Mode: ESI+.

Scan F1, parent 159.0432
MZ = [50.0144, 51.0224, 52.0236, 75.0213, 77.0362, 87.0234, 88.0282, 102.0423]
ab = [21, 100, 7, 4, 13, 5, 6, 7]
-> Ion formula C10H7O2+; adduct and structure open. Observed at 62 s.
Possible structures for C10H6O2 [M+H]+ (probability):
0.06 4-oxo-4-phenylbut-2-ynal, O=CC#CC(=O)c1ccccc1
0.04 1,4-Naphthoquinone, O=C1C=CC(=O)c2ccccc21
0.90 not listed

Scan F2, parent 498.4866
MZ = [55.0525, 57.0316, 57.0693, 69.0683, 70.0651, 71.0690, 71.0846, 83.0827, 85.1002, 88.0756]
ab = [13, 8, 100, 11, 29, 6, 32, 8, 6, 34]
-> Ion formula C31H64NO3+; adduct and structure open. Observed at 131 s.

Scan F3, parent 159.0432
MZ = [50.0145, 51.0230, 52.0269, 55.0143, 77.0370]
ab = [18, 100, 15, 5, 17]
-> Ion formula C10H7O2+; adduct and structure open. Observed at 61 s.

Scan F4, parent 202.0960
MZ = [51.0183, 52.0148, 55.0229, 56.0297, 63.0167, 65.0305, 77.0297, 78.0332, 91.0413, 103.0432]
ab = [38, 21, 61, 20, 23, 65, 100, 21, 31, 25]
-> Unknown. Observed at 67 s.

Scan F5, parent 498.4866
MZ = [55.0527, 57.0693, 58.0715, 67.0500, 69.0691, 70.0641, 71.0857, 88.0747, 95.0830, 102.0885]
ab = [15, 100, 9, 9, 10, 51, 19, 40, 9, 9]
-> Ion formula C31H64NO3+; adduct and structure open. Observed at 132 s.

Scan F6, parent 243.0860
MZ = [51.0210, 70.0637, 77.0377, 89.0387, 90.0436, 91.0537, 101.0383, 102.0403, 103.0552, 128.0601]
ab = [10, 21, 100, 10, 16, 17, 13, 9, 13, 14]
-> lumichrome, Cc1cc2nc3[nH]c(=O)[nH]c(=O)c3nc2cc1C; C12H10N4O2, [M+H]+. No standard was run. Likely class: Pteridines and derivatives. Observed at 79 s.
Possible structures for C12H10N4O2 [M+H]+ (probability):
0.93 lumichrome, Cc1cc2nc3[nH]c(=O)[nH]c(=O)c3nc2cc1C
0.07 not listed

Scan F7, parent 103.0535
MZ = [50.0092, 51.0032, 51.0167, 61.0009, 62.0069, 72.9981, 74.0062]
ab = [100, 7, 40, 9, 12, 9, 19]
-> Unknown. Observed at 66 s.

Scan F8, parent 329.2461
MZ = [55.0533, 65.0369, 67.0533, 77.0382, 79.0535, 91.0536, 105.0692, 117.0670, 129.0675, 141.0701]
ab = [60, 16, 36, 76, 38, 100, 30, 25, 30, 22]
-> Fragment formulas: 105.0692 C8H9+, 91.0536 C7H7+, 79.0535 C6H7+, 77.0382 C6H5+, 67.0533 C5H7+, 55.0533 C4H7+. Ion formula C22H33O2+; adduct and structure open. Observed at 99 s.

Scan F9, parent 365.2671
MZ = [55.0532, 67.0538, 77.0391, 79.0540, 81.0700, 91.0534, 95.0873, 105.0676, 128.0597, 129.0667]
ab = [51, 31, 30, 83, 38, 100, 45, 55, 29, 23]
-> C22H37O4+; most likely C22H36O4 as [M+H]+. No structure assigned. Observed at 86 s.

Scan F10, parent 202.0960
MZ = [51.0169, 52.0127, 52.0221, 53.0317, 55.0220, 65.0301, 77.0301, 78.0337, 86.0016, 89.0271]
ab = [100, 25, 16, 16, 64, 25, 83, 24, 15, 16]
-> No confident match or formula. Observed at 67 s.

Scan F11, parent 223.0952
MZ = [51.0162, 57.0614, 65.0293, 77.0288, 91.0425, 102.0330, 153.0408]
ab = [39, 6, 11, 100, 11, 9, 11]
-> Unknown. Observed at 102 s.

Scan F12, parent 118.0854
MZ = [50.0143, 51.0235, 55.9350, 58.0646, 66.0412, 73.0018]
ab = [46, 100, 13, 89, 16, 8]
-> Ion formula C5H12NO2+; adduct and structure open. Observed at 107 s.

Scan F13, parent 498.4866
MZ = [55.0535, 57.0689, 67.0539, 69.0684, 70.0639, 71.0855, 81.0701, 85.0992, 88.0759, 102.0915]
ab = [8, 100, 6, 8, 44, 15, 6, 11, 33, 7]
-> Fragments: 71.0855 C5H11+, 57.0689 C4H9+, 55.0535 C4H7+. Ion formula C31H64NO3+; adduct and structure open. Observed at 129 s.

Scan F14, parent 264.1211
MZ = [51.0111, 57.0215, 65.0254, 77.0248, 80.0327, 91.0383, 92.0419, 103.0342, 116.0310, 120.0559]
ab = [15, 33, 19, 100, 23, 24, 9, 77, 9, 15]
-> Not annotated. Observed at 68 s.

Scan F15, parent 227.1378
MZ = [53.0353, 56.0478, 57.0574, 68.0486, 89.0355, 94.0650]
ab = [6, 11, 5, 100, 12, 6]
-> C11H19N2O3+; most likely C11H18N2O3 as [M+H]+. No structure assigned. Observed at 57 s.
Possible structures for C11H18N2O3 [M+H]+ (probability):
0.10 CC(C)CC1NC(=O)C2C(O)CCN2C1=O
0.09 cyclo(L-Leu-L-4-Hyp), CC(C)CC1NC(=O)C2CC(O)CN2C1=O
0.06 CCC(C)C1NC(=O)C2C(O)CCN2C1=O
0.04 CCC(C)C1NC(=O)C2CC(O)CN2C1=O
0.71 not listed

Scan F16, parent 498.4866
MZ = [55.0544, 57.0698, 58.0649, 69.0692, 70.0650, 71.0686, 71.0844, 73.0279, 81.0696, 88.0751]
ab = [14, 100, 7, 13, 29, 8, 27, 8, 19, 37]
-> Ion formula C31H64NO3+; adduct and structure open. Observed at 130 s.

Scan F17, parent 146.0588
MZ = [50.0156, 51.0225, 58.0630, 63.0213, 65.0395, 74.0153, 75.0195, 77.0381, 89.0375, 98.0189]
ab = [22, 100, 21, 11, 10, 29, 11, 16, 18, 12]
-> Ion formula C9H8NO+; adduct and structure open. Observed at 43 s.

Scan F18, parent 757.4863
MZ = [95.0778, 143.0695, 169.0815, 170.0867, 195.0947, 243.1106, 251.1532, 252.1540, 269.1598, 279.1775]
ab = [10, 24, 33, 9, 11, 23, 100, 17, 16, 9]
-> Unassigned. Observed at 95 s.

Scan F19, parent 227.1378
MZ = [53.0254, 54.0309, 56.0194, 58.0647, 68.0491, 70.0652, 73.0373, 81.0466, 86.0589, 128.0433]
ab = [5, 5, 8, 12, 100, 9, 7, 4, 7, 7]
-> Assigned ions: 86.0589 C4H8NO+, 70.0652 C4H8N+, 68.0491 C4H6N+, 58.0647 C3H8N+. C11H19N2O3+; most likely C11H18N2O3 as [M+H]+. No structure assigned. Observed at 58 s.
Possible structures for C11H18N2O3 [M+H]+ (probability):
0.08 cyclo(L-Leu-L-4-Hyp), CC(C)CC1NC(=O)C2CC(O)CN2C1=O
0.04 CC(C)CC1NC(=O)C2C(O)CCN2C1=O
0.88 not listed

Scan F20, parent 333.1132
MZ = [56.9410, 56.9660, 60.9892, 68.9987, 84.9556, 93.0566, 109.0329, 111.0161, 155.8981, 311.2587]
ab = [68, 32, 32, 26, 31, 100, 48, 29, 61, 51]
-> Not annotated. Observed at 32 s.

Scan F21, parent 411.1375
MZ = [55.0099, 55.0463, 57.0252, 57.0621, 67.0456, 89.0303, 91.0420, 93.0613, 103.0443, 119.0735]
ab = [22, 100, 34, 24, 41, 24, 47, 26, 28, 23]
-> Not annotated. Observed at 103 s.

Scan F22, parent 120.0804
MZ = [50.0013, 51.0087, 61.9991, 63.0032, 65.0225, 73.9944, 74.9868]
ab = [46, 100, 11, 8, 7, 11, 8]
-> Ion formula C8H10N+; adduct and structure open. Observed at 71 s.

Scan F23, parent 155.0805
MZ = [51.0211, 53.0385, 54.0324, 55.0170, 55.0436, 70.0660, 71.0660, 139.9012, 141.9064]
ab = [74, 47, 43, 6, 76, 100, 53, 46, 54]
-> Assigned ions: 70.0660 C4H8N+, 54.0324 C3H4N+, 53.0385 C4H5+, 51.0211 C4H3+. C7H11N2O2+; most likely C7H10N2O2 as [M+H]+. No structure assigned. Observed at 31 s.

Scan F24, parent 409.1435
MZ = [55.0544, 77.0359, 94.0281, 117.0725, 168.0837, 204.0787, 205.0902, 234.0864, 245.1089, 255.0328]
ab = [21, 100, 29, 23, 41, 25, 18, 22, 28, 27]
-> Unassigned. Observed at 70 s.

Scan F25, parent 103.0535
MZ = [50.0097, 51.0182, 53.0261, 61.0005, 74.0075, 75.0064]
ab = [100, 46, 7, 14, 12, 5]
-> No annotation. Observed at 65 s.

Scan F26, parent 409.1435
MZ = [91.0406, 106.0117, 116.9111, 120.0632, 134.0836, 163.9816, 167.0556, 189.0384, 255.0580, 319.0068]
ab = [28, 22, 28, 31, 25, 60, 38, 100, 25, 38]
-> No confident match or formula. Observed at 70 s.

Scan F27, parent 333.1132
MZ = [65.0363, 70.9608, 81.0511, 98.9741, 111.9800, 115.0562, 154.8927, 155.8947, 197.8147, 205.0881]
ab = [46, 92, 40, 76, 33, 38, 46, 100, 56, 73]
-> Unknown. Observed at 34 s.

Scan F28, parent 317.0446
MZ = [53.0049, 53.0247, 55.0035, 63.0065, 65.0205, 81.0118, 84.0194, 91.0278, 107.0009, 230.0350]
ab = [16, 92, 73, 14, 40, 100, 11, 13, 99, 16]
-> No confident match or formula. Observed at 74 s.

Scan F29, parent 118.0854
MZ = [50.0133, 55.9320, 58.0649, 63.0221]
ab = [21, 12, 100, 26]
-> Ion formula C5H12NO2+; adduct and structure open. Observed at 52 s.

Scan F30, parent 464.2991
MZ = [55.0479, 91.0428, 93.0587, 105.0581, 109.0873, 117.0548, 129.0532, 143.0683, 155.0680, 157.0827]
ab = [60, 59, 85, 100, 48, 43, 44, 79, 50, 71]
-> Not annotated. Observed at 93 s.

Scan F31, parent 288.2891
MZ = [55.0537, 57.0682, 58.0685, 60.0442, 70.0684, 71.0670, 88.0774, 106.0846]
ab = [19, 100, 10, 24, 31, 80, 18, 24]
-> Fragments: 57.0682 C4H9+, 55.0537 C4H7+. Ion formula C17H38NO2+; adduct and structure open. Observed at 124 s.

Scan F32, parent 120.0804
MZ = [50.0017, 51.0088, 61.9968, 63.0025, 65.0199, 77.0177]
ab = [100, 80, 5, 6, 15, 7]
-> Ion formula C8H10N+; adduct and structure open. Observed at 72 s.

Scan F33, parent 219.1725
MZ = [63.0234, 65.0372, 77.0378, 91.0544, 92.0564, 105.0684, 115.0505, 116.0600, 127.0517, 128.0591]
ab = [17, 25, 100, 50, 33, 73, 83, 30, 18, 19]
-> Fragments: 105.0684 C8H9+, 91.0544 C7H7+, 77.0378 C6H5+, 65.0372 C5H5+, 63.0234 C5H3+. Ion formula C15H23O+; adduct and structure open. Observed at 104 s.

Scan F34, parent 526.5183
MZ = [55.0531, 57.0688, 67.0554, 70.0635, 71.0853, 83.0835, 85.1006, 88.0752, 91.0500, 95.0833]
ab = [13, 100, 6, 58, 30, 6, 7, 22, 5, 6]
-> Ion formula C33H68NO3+; adduct and structure open. Observed at 132 s.

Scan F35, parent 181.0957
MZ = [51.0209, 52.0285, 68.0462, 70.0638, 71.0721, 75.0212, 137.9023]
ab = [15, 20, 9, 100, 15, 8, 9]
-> Ion formula C9H13N2O2+; adduct and structure open. Observed at 33 s.

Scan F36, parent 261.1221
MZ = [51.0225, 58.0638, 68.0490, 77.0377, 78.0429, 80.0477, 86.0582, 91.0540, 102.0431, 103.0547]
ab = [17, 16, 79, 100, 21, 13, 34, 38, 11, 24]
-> C14H17N2O3+; most likely C14H16N2O3 as [M+H]+. No structure assigned. Likely class: Carboxylic acids and derivatives. Observed at 60 s.
Possible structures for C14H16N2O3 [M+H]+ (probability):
0.34 cyclo(Phe-4-Hyp), O=C1C(Cc2ccccc2)N=C(O)C2CC(O)CN12
0.07 cyclo(-L-Phe-D-6-Hyp), O=C1C(Cc2ccccc2)N=C(O)C2(O)CCCN12
0.06 CC12CCC(=O)N1C(Cc1ccccc1)C(=O)N2O
0.05 O=C1NC(Cc2ccccc2)C(=O)N2CCC(O)C12
0.48 not listed

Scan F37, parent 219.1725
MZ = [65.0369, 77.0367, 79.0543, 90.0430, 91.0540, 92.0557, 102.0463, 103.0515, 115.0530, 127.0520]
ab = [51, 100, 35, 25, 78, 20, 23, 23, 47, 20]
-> Fragments: 115.0530 C9H7+, 91.0540 C7H7+, 77.0367 C6H5+, 65.0369 C5H5+. Ion formula C15H23O+; adduct and structure open. Observed at 104 s.

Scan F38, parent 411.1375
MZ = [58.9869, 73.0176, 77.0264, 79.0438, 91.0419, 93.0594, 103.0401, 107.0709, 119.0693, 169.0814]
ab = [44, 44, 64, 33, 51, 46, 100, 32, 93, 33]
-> Unknown. Observed at 102 s.

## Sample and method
Organism: Antarctic bacteria
Acquired on: Agilent QTOF
This injection: treatment: lipopolysaccharide (LPS); medium: CGA
Data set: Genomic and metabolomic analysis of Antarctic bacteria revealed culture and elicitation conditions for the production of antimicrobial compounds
